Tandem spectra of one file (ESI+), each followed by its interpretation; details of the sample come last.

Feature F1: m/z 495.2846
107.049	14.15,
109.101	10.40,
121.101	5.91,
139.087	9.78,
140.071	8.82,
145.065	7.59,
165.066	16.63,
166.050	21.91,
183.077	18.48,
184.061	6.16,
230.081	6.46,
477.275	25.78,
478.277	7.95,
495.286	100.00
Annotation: The ion is C29H39N2O5+. Confidence 0.97. RT 11.6 min.
Peak formulas, by exact mass: 107.049: C7H7O+ | 109.101: C8H13+ | 121.101: C9H13+ | 139.087: C7H11N2O+ | 140.071: C7H10NO2+ | 145.065: C10H9O+ | 165.066: C8H9N2O2+ | 166.050: C8H8NO3+ | 183.077: C8H11N2O3+ | 184.061: C8H10NO4+ | 230.081: C13H12NO3+ | 477.275: C29H37N2O4+ (loss of H2O) | 495.286: C29H39N2O5+ (precursor)

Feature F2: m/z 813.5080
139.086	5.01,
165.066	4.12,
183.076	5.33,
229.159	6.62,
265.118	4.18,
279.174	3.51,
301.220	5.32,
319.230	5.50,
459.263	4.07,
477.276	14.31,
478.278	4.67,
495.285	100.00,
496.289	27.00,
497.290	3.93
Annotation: Unassigned. RT 11.6 min.

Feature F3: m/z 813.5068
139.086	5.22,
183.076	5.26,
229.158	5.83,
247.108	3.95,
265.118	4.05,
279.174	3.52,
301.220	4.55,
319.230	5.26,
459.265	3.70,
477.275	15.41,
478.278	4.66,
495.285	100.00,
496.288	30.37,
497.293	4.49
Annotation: Not annotated. RT 11.6 min.

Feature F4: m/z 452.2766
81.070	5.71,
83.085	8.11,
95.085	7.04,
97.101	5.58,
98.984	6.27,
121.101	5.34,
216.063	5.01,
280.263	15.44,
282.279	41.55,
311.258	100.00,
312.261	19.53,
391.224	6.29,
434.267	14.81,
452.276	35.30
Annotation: Fragments are those of a lysophosphatidylethanolamine. Mass fits LPE 16:1, C21H42NO7P, as [M+H]+. RT 11.8 min.
Peak formulas, by exact mass: 81.070: C6H9+ | 83.085: C6H11+ | 95.085: C7H11+ | 97.101: C7H13+ | 98.984: H4O4P+ | 121.101: C9H13+ | 216.063: C5H15NO6P+ | 280.263: C18H34NO+ | 282.279: C18H36NO+ | 311.258: C19H35O3+ | 391.224: C19H36O6P+ (loss of C2H7NO) | 434.267: C21H41NO6P+ (loss of H2O) | 452.276: C21H43NO7P+ (precursor)

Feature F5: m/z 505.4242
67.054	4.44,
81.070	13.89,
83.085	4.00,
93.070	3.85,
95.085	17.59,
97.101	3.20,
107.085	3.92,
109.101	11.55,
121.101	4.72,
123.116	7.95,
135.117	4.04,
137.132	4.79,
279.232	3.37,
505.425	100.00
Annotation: The ion is C32H57O4+. Confidence 0.99. RT 11.9 min.
Peak formulas, by exact mass: 67.054: C5H7+ | 81.070: C6H9+ | 83.085: C6H11+ | 93.070: C7H9+ | 95.085: C7H11+ | 97.101: C7H13+ | 107.085: C8H11+ | 109.101: C8H13+ | 121.101: C9H13+ | 123.116: C9H15+ | 135.117: C10H15+ | 137.132: C10H17+ | 279.232: C18H31O2+ | 505.425: C32H57O4+ (precursor)

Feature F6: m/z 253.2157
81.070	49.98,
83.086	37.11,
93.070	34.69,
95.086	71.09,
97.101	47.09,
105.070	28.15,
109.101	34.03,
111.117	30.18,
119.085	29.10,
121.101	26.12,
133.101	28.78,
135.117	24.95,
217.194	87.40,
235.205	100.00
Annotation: The ion is C16H29O2+. Class: Fatty Acyls. Confidence 1.00. RT 12.0 min.
Peak formulas, by exact mass: 81.070: C6H9+ | 83.086: C6H11+ | 93.070: C7H9+ | 95.086: C7H11+ | 97.101: C7H13+ | 105.070: C8H9+ | 109.101: C8H13+ | 111.117: C8H15+ | 119.085: C9H11+ | 121.101: C9H13+ | 133.101: C10H13+ | 135.117: C10H15+ | 217.194: C16H25+ (loss of 2 H2O) | 235.205: C16H27O+ (loss of H2O)

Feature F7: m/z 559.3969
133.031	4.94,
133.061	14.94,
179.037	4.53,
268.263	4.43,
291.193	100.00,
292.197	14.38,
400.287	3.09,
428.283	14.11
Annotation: The ion is C32H56NaO6+. Confidence 0.96. RT 12.4 min.
Peak formulas, by exact mass: 291.193: C16H28NaO3+

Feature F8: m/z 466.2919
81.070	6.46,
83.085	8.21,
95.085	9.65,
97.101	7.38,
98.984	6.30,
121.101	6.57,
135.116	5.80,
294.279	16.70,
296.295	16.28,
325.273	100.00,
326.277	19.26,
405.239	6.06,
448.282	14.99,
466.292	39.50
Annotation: [M+H]+ of LPE 17:1, C22H44NO7P (rule-based lipid annotation). RT 12.4 min.
Peak formulas, by exact mass: 81.070: C6H9+ | 83.085: C6H11+ | 95.085: C7H11+ | 97.101: C7H13+ | 98.984: H4O4P+ | 121.101: C9H13+ | 135.116: C10H15+ | 294.279: C19H36NO+ | 296.295: C19H38NO+ | 325.273: C20H37O3+ | 405.239: C20H38O6P+ (loss of C2H7NO) | 448.282: C22H43NO6P+ (loss of H2O) | 466.292: C22H45NO7P+ (precursor)

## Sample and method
Source: Pseudoalteromonas
MS platform: impact II
Study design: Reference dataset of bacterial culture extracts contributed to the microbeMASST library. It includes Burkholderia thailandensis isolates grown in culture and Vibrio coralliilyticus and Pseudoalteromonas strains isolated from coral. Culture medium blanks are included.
Run details: extract: dried (lyophilized) material; material: bacterial culture from coral isolate
Keywords: microbeMAAST, Burkholderia, Virbrio
